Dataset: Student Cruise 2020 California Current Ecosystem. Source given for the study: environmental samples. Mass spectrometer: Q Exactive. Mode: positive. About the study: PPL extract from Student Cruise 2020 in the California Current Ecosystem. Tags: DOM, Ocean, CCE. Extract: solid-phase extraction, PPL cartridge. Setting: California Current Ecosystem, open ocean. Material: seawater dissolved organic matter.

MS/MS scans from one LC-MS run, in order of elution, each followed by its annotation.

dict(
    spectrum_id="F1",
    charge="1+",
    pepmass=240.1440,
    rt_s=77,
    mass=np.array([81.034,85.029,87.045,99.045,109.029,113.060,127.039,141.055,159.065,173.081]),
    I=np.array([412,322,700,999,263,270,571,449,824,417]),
    label=["C5H5O+","C4H5O2+","C4H7O2+","C5H7O2+","C6H5O2+","C6H9O2+","C6H7O3+","C7H9O3+ loss of C2H13NO3","C7H11O4+ loss of C2H11NO2","C8H13O4+ loss of CH9NO2"]
)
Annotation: C9H22NO6+; most likely C9H18O6 as [M+NH4]+. No structure assigned. (p = 0.99)

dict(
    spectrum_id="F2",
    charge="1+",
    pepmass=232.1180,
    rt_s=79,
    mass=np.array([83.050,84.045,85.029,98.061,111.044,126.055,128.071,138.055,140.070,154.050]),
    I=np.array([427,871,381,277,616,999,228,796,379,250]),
    label=["C5H7O+","C4H6NO+","C4H5O2+","C5H8NO+","C6H7O2+","C6H8NO2+","C6H10NO2+","C7H8NO2+ loss of C3H10O3","C7H10NO2+ loss of C3H8O3","C7H8NO3+ loss of C3H10O2"]
)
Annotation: Ion formula C10H18NO5+; adduct and structure open. (p = 1.00)

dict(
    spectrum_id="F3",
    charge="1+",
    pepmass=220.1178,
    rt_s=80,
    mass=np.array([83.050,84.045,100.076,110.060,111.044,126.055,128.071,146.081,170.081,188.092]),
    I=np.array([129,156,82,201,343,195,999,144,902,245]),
    label=["C5H7O+","C4H6NO+","C5H10NO+","C6H8NO+","C6H7O2+","C6H8NO2+ loss of C3H10O3","C6H10NO2+ loss of C3H8O3","C6H12NO3+ loss of C3H6O2","C8H12NO3+ loss of CH6O2","C8H14NO4+ loss of CH4O"]
)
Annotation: C9H18NO5+; most likely C9H17NO5 as [M+H]+. No structure assigned. (p = 0.99)

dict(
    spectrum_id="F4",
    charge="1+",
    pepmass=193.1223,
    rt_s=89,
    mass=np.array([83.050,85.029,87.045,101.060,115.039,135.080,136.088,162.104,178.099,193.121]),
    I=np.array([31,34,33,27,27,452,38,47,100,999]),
    label=["C5H7O+","C4H5O2+","C4H7O2+","C5H9O2+ loss of C7H8","","C9H11O+ loss of C3H6O","","C11H14O+•","C11H14O2+•","C12H17O2+ (precursor)"]
)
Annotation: Ion formula C12H17O2+; adduct and structure open. (p = 0.99)

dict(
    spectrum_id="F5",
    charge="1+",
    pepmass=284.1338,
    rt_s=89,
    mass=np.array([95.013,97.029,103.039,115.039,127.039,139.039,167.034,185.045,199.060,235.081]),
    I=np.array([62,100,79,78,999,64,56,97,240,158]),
    label=["C5H3O2+","C5H5O2+","C4H7O3+","C5H7O3+","C6H7O3+","C7H7O3+","C8H7O4+","C8H9O5+ loss of C2H13NO3","C9H11O5+ loss of CH11NO3","C9H15O7+ loss of CH7NO"]
)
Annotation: C10H22NO8+; most likely C10H18O8 as [M+NH4]+. No structure assigned. (p = 0.97).
Structure candidates for C10H18O8 [M+NH4]+, most likely first: COC(=O)C1(OC)CC(O)C(O)C(C(O)CO)O1 (in silico) (16%) | COC1(C(=O)O)CC(O)CC(C(O)C(O)CO)O1 (4%) | not listed (80%)

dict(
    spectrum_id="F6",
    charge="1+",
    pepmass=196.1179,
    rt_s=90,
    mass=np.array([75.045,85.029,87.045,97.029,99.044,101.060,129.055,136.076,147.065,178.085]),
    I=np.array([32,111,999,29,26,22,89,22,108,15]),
    label=["","C4H5O2+","C4H7O2+","","","","C6H9O3+ loss of CH9NO2","","C6H11O4+ loss of CH7NO",""]
)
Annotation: Ion formula C7H18NO5+; adduct and structure open. (p = 1.00)

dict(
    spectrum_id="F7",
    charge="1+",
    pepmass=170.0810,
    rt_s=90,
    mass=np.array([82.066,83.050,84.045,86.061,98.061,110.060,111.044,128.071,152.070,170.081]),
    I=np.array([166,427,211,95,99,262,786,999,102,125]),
    label=["C5H8N+ loss of C3H4O3","C5H7O+ loss of C3H5NO2","C4H6NO+ loss of C4H6O2","C4H8NO+ loss of C4H4O2","C5H8NO+ loss of C3H4O2","C6H8NO+ loss of C2H4O2","C6H7O2+ loss of C2H5NO","C6H10NO2+ loss of C2H2O","C8H10NO2+ loss of H2O","C8H12NO3+ (precursor)"]
)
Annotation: Ion formula C8H12NO3+; adduct and structure open. May be an in-source fragment. (p = 1.00)

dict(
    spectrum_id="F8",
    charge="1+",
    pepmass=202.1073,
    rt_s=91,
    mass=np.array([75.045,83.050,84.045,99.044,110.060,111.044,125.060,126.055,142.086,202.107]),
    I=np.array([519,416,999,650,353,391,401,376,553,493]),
    label=["C3H7O2+","C5H7O+","C4H6NO+","C5H7O2+","C6H8NO+ loss of C3H8O3","C6H7O2+ loss of C3H9NO2","C7H9O2+ loss of C2H7NO2","C6H8NO2+ loss of C3H8O2","C7H12NO2+ loss of C2H4O2","C9H16NO4+ (precursor)"]
)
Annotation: Ion formula C9H16NO4+; adduct and structure open. (p = 1.00)

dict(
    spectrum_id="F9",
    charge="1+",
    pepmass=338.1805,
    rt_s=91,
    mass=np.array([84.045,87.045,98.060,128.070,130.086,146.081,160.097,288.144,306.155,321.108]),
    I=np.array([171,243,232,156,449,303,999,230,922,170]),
    label=["C4H6NO+","C4H7O2+","C5H8NO+","C6H10NO2+","C6H12NO2+","C6H12NO3+","C7H14NO3+","C13H22NO6+ loss of CH6O2","C13H24NO7+ loss of CH4O",""]
)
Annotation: C14H28NO8+; most likely C14H27NO8 as [M+H]+. No structure assigned. (p = 0.97)

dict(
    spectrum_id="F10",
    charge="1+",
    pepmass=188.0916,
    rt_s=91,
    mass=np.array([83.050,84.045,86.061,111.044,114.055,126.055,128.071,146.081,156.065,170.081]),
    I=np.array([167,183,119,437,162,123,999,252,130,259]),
    label=["C5H7O+","C4H6NO+","C4H8NO+","C6H7O2+ loss of C2H7NO2","C5H8NO2+ loss of C3H6O2","C6H8NO2+ loss of C2H6O2","C6H10NO2+ loss of C2H4O2","C6H12NO3+ loss of C2H2O","C7H10NO3+ loss of CH4O","C8H12NO3+ loss of H2O"]
)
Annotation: Ion formula C8H14NO4+; adduct and structure open. Class: Organooxygen compounds. May be an in-source fragment. (p = 1.00)

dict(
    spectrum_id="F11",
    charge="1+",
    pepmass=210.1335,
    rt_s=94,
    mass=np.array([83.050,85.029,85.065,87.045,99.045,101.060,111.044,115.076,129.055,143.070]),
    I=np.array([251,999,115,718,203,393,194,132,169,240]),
    label=["C5H7O+","C4H5O2+","C5H9O+","C4H7O2+","C5H7O2+","C5H9O2+","C6H7O2+ loss of C2H13NO3","C6H11O2+ loss of C2H9NO3","C6H9O3+ loss of C2H11NO2","C7H11O3+ loss of CH9NO2"]
)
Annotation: C8H20NO5+; most likely C8H16O5 as [M+NH4]+. No structure assigned. (p = 0.99)

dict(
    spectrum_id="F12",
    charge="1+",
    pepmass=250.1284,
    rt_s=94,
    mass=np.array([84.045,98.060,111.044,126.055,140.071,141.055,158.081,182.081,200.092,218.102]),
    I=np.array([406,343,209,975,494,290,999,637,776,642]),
    label=["C4H6NO+","C5H8NO+","C6H7O2+","C6H8NO2+","C7H10NO2+","C7H9O3+","C7H12NO3+ loss of C3H8O3","C9H12NO3+ loss of CH8O3","C9H14NO4+ loss of CH6O2","C9H16NO5+ loss of CH4O"]
)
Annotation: C10H20NO6+; most likely C10H19NO6 as [M+H]+. No structure assigned. (p = 0.99)

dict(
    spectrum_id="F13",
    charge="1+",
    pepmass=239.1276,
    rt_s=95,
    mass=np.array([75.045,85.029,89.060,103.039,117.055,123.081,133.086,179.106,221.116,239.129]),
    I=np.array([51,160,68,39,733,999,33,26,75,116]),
    label=["C3H7O2+","C4H5O2+","C4H9O2+","","C5H9O3+","","","","","C13H19O4+ (precursor)"]
)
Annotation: C13H19O4+; most likely C13H18O4 as [M+H]+. No structure assigned. (p = 0.85)

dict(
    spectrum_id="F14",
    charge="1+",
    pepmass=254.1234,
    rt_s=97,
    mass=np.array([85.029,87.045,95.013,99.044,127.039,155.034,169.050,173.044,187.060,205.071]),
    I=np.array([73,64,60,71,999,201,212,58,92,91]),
    label=["C4H5O2+","C4H7O2+","C5H3O2+","C5H7O2+","C6H7O3+","C7H7O4+ loss of C2H13NO3","C8H9O4+ loss of CH11NO3","C7H9O5+ loss of C2H11NO2","C8H11O5+ loss of CH9NO2","C8H13O6+ loss of CH7NO"]
)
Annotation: C9H20NO7+; most likely C9H16O7 as [M+NH4]+. No structure assigned. (p = 0.98)

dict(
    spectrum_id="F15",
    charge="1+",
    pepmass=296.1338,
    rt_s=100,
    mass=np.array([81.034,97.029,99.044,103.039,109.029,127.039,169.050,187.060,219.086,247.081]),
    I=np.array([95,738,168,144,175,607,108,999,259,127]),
    label=["C5H5O+","C5H5O2+","C5H7O2+","C4H7O3+","C6H5O2+","C6H7O3+","C8H9O4+","C8H11O5+","C9H15O6+ loss of C2H7NO2","C10H15O7+ loss of CH7NO"]
)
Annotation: C11H22NO8+; most likely C11H18O8 as [M+NH4]+. No structure assigned. (p = 0.98)

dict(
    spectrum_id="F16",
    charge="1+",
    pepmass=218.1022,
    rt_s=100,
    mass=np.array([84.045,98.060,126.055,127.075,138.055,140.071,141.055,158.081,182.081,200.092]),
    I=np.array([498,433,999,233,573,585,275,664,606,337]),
    label=["C4H6NO+","C5H8NO+","C6H8NO2+ loss of C3H8O3","C7H11O2+ loss of C2H5NO3","C7H8NO2+ loss of C2H8O3","C7H10NO2+ loss of C2H6O3","C7H9O3+ loss of C2H7NO2","C7H12NO3+ loss of C2H4O2","C9H12NO3+ loss of 2 H2O","C9H14NO4+ loss of H2O"]
)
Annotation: Ion formula C9H16NO5+; adduct and structure open. (p = 1.00)

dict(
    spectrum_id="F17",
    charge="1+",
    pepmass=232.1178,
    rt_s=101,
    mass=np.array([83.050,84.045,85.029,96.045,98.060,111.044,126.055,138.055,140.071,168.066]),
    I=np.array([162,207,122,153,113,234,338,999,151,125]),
    label=["C5H7O+","C4H6NO+","C4H5O2+","C5H6NO+","C5H8NO+","C6H7O2+","C6H8NO2+","C7H8NO2+ loss of C3H10O3","C7H10NO2+ loss of C3H8O3","C8H10NO3+ loss of C2H8O2"]
)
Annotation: Ion formula C10H18NO5+; adduct and structure open. (p = 1.00)

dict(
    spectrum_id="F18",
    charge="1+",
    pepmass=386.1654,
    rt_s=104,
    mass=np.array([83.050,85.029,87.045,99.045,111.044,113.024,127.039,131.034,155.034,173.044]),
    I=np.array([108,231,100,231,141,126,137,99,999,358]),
    label=["C5H7O+","C4H5O2+","C4H7O2+","C5H7O2+","C6H7O2+","C5H5O3+","C6H7O3+","C5H7O4+","C7H7O4+","C7H9O5+"]
)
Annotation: C14H28NO11+; most likely C14H24O11 as [M+NH4]+. No structure assigned. (p = 1.00)

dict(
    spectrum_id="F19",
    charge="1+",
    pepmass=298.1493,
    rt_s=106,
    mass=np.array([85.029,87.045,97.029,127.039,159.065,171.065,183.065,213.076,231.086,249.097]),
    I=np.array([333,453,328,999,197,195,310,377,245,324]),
    label=["C4H5O2+","C4H7O2+","C5H5O2+","C6H7O3+","C7H11O4+","C8H11O4+","C9H11O4+","C10H13O5+ loss of CH11NO3","C10H15O6+ loss of CH9NO2","C10H17O7+ loss of CH7NO"]
)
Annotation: C11H24NO8+; most likely C11H20O8 as [M+NH4]+. No structure assigned. (p = 0.95)

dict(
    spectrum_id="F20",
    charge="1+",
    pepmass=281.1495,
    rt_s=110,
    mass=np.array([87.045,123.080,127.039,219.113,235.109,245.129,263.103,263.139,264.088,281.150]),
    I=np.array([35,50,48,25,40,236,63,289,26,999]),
    label=["C4H7O2+","","C6H7O3+","C12H15N2O2+ loss of C2H6O2","","C14H17N2O2+ loss of 2 H2O","","C14H19N2O3+ loss of H2O","","C14H21N2O4+ (precursor)"]
)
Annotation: Ion formula C14H21N2O4+; adduct and structure open. (p = 0.95)

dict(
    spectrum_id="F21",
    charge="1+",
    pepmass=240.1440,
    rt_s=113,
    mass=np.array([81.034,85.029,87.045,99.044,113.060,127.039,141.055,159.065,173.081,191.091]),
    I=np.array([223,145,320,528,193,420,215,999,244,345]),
    label=["C5H5O+","C4H5O2+","C4H7O2+","C5H7O2+","C6H9O2+","C6H7O3+","C7H9O3+ loss of C2H13NO3","C7H11O4+ loss of C2H11NO2","C8H13O4+ loss of CH9NO2","C8H15O5+ loss of CH7NO"]
)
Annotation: C9H22NO6+; most likely C9H18O6 as [M+NH4]+. No structure assigned. (p = 0.98)

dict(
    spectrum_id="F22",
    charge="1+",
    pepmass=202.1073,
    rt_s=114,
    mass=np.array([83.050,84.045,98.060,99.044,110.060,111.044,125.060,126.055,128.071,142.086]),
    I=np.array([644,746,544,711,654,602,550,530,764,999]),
    label=["C5H7O+","C4H6NO+","C5H8NO+","C5H7O2+","C6H8NO+ loss of C3H8O3","C6H7O2+ loss of C3H9NO2","C7H9O2+ loss of C2H7NO2","C6H8NO2+ loss of C3H8O2","C6H10NO2+ loss of C3H6O2","C7H12NO2+ loss of C2H4O2"]
)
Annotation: Ion formula C9H16NO4+; adduct and structure open. May be an in-source fragment. (p = 1.00)

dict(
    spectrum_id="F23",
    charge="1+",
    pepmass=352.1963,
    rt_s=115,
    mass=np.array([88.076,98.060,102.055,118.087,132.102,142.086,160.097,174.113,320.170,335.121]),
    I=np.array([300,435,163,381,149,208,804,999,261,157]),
    label=["C4H10NO+","C5H8NO+","C4H8NO2+","C5H12NO2+","C6H14NO2+","C7H12NO2+","C7H14NO3+","C8H16NO3+","C14H26NO7+ loss of CH4O",""]
)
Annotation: C15H30NO8+; most likely C15H29NO8 as [M+H]+. No structure assigned. Class: Organooxygen compounds. (p = 0.98)

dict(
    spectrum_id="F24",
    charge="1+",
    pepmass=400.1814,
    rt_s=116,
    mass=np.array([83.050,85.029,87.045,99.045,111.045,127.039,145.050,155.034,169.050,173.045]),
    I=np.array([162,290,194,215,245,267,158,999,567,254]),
    label=["C5H7O+","C4H5O2+","C4H7O2+","C5H7O2+","C6H7O2+","C6H7O3+","C6H9O4+","C7H7O4+","C8H9O4+","C7H9O5+"]
)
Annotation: C15H30NO11+; most likely C15H26O11 as [M+NH4]+. No structure assigned. (p = 0.99)

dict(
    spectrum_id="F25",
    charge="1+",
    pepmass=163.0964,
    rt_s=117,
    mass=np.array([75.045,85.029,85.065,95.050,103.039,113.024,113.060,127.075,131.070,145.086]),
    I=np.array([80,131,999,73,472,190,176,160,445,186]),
    label=["C3H7O2+ loss of C4H8O2","C4H5O2+ loss of C3H10O2","C5H9O+ loss of C2H6O3","C6H7O+ loss of CH8O3","C4H7O3+ loss of C3H8O","","C6H9O2+ loss of CH6O2","C7H11O2+ loss of 2 H2O","C6H11O3+ loss of CH4O","C7H13O3+ loss of H2O"]
)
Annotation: C7H15O4+; most likely C7H14O4 as [M+H]+. No structure assigned. (p = 0.96).
Structure candidates for C7H14O4 [M+H]+, most likely first: methyl 2,3-dihydroxyhexanoate, CCCC(O)C(O)C(=O)OC (10%) | not listed (90%)

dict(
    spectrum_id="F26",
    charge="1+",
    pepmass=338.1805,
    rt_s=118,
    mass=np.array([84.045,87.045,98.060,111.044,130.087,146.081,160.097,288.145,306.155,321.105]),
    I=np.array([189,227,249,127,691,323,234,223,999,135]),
    label=["C4H6NO+","C4H7O2+","C5H8NO+","C6H7O2+","C6H12NO2+","C6H12NO3+","C7H14NO3+","C13H22NO6+ loss of CH6O2","C13H24NO7+ loss of CH4O",""]
)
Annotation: C14H28NO8+; most likely C14H27NO8 as [M+H]+. No structure assigned. (p = 0.97)

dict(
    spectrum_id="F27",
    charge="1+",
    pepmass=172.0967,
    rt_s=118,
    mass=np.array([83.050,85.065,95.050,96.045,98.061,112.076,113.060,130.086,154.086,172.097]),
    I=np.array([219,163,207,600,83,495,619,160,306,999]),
    label=["C5H7O+ loss of C3H7NO2","C5H9O+ loss of C3H5NO2","C6H7O+ loss of C2H7NO2","C5H6NO+ loss of C3H8O2","C5H8NO+ loss of C3H6O2","C6H10NO+ loss of C2H4O2","C6H9O2+ loss of C2H5NO","C6H12NO2+ loss of C2H2O","C8H12NO2+ loss of H2O","C8H14NO3+ (precursor)"]
)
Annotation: Ion formula C8H14NO3+; adduct and structure open. (p = 0.99)

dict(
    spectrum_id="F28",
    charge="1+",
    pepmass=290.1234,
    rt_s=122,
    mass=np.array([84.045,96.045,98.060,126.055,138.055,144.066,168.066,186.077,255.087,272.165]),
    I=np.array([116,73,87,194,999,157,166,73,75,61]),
    label=["C4H6NO+","C5H6NO+","C5H8NO+","C6H8NO2+","C7H8NO2+","C6H10NO3+","C8H10NO3+","C8H12NO4+","C12H15O6+ loss of H2O + NH3",""]
)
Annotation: Ion formula C12H20NO7+; adduct and structure open. Class: Organooxygen compounds. (p = 1.00)

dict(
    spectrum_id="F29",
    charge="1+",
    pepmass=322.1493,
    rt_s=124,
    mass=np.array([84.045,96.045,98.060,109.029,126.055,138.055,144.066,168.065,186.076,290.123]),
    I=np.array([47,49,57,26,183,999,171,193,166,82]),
    label=["C4H6NO+","C5H6NO+","C5H8NO+","","C6H8NO2+","C7H8NO2+","C6H10NO3+","C8H10NO3+","C8H12NO4+","C12H20NO7+ loss of CH4O"]
)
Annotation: C13H24NO8+; most likely C13H23NO8 as [M+H]+. No structure assigned. (p = 0.99).
Structure candidates for C13H23NO8 [M+H]+, most likely first: COC(=O)C(C)OC1C(O)C(CO)OC(OC)C1NC(C)=O (30%) | CC(=O)NC1C(OCCCCC(=O)O)OC(CO)C(O)C1O (3%) | not listed (67%)

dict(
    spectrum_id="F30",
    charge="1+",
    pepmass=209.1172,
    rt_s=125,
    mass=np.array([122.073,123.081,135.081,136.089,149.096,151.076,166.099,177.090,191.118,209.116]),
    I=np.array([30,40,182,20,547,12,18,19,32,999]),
    label=["","","C9H11O+ loss of C3H6O2","","C10H13O+ loss of C2H4O2","","","","","C12H17O3+ (precursor)"]
)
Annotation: C12H17O3+; most likely C12H16O3 as [M+H]+. No structure assigned. (p = 0.83)
